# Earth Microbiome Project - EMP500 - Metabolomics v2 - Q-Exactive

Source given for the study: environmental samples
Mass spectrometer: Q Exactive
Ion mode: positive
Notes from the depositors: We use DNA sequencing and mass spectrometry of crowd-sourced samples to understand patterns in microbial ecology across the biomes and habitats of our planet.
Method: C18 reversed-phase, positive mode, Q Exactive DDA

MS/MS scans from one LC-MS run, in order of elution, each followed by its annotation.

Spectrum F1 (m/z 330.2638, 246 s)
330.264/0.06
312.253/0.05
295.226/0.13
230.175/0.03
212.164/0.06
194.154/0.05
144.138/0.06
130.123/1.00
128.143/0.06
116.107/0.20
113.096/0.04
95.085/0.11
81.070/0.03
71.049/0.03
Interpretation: Composition C18H36NO4+; not identified further.
Peak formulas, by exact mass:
95.085 C7H11+
113.096 C7H13O+
116.107 C6H14NO+
128.143 C8H18N+
130.123 C7H16NO+
144.138 C8H18NO+
212.164 C12H22NO2+
295.226 C18H31O3+ (H2O + NH3 lost)
312.253 C18H34NO3+ (H2O lost)
330.264 C18H36NO4+ (precursor)

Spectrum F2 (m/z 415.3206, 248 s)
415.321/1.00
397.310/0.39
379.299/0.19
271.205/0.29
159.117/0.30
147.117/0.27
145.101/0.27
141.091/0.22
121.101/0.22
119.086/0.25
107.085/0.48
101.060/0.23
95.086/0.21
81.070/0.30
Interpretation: Composition C27H43O3+; not identified further. Likely class: Steroids and steroid derivatives.
Peak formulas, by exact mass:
81.070 C6H9+
95.086 C7H11+
101.060 C5H9O2+
107.085 C8H11+
119.086 C9H11+
141.091 C8H13O2+
145.101 C11H13+
147.117 C11H15+
159.117 C12H15+
271.205 C19H27O+
379.299 C27H39O+ (2 H2O lost)
397.310 C27H41O2+ (H2O lost)
415.321 C27H43O3+ (precursor)

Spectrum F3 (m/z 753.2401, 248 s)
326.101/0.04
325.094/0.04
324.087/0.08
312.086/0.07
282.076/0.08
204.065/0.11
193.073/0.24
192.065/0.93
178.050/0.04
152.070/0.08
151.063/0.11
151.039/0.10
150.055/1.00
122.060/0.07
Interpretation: No annotation.

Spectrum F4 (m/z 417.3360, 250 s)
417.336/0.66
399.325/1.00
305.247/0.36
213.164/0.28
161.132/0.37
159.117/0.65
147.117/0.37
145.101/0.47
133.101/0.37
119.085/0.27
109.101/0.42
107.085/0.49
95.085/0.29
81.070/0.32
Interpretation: Ion C27H45O3+, likely [M+H-2H2O]+ of C27H48O5; structure open. Likely class: Steroids and steroid derivatives.
Peak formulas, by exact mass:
81.070 C6H9+
95.085 C7H11+
107.085 C8H11+
109.101 C8H13+
119.085 C9H11+
133.101 C10H13+
145.101 C11H13+
147.117 C11H15+
159.117 C12H15+
161.132 C12H17+
213.164 C16H21+
305.247 C20H33O2+
399.325 C27H43O2+ (H2O lost)
417.336 C27H45O3+ (precursor)
Ranked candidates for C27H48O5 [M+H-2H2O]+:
CC(CO)CC(O)CC(C)C1CCC2C3C(O)CC4CC(O)CCC4(C)C3CC(O)C12C (6%)
Latimerol, CC(CCCC(CO)CO)C1CCC2C3C(O)CC4CC(O)CCC4(C)C3CC(O)C12C (5%)
5beta-Bufol, CC(CCCC(C)(O)CO)C1CCC2C3C(O)CC4CC(O)CCC4(C)C3CC(O)C12C (4%)
none of these (85%)

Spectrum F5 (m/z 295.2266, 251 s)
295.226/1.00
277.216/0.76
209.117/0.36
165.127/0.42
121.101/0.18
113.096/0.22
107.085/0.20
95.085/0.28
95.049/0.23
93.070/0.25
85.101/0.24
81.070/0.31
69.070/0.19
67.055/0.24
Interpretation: Composition C18H31O3+; not identified further.
Peak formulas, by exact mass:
67.055 C5H7+
69.070 C5H9+
81.070 C6H9+
85.101 C6H13+
93.070 C7H9+
95.049 C6H7O+
95.085 C7H11+
107.085 C8H11+
113.096 C7H13O+
165.127 C11H17O+
209.117 C12H17O3+ (C6H14 lost)
277.216 C18H29O2+ (H2O lost)
295.226 C18H31O3+ (precursor)

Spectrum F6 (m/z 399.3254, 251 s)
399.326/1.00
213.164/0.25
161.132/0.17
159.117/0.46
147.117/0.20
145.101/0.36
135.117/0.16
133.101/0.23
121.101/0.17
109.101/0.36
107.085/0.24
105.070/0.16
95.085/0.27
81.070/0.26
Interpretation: Composition C27H43O2+; not identified further. Likely class: Steroids and steroid derivatives.
Peak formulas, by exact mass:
81.070 C6H9+
95.085 C7H11+
105.070 C8H9+
107.085 C8H11+
109.101 C8H13+
133.101 C10H13+
135.117 C10H15+
145.101 C11H13+
147.117 C11H15+
159.117 C12H15+
161.132 C12H17+
213.164 C16H21+
399.326 C27H43O2+ (precursor)

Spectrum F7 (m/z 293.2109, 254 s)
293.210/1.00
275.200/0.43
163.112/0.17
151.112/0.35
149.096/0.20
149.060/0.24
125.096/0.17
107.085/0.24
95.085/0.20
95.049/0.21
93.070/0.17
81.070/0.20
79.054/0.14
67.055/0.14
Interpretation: Composition C18H29O3+; not identified further. Likely class: Fatty Acyls.
Peak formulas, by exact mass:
67.055 C5H7+
79.054 C6H7+
81.070 C6H9+
93.070 C7H9+
95.049 C6H7O+
95.085 C7H11+
107.085 C8H11+
125.096 C8H13O+
149.060 C9H9O2+
149.096 C10H13O+
151.112 C10H15O+
163.112 C11H15O+
275.200 C18H27O2+ (H2O lost)
293.210 C18H29O3+ (precursor)

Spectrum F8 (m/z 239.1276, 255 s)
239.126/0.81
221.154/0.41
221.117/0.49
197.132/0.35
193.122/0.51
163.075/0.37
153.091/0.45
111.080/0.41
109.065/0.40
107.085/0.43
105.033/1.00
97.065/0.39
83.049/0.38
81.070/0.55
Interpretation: Ion C13H19O4+, likely [M+H]+ of C13H18O4; structure open.
Peak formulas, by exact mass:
81.070 C6H9+
83.049 C5H7O+
97.065 C6H9O+
105.033 C7H5O+
107.085 C8H11+
109.065 C7H9O+
111.080 C7H11O+
153.091 C9H13O2+ (C4H6O2 lost)
163.075 C10H11O2+ (C3H8O2 lost)
193.122 C12H17O2+ (CH2O2 lost)
221.117 C13H17O3+ (H2O lost)
239.126 C13H19O4+ (precursor)
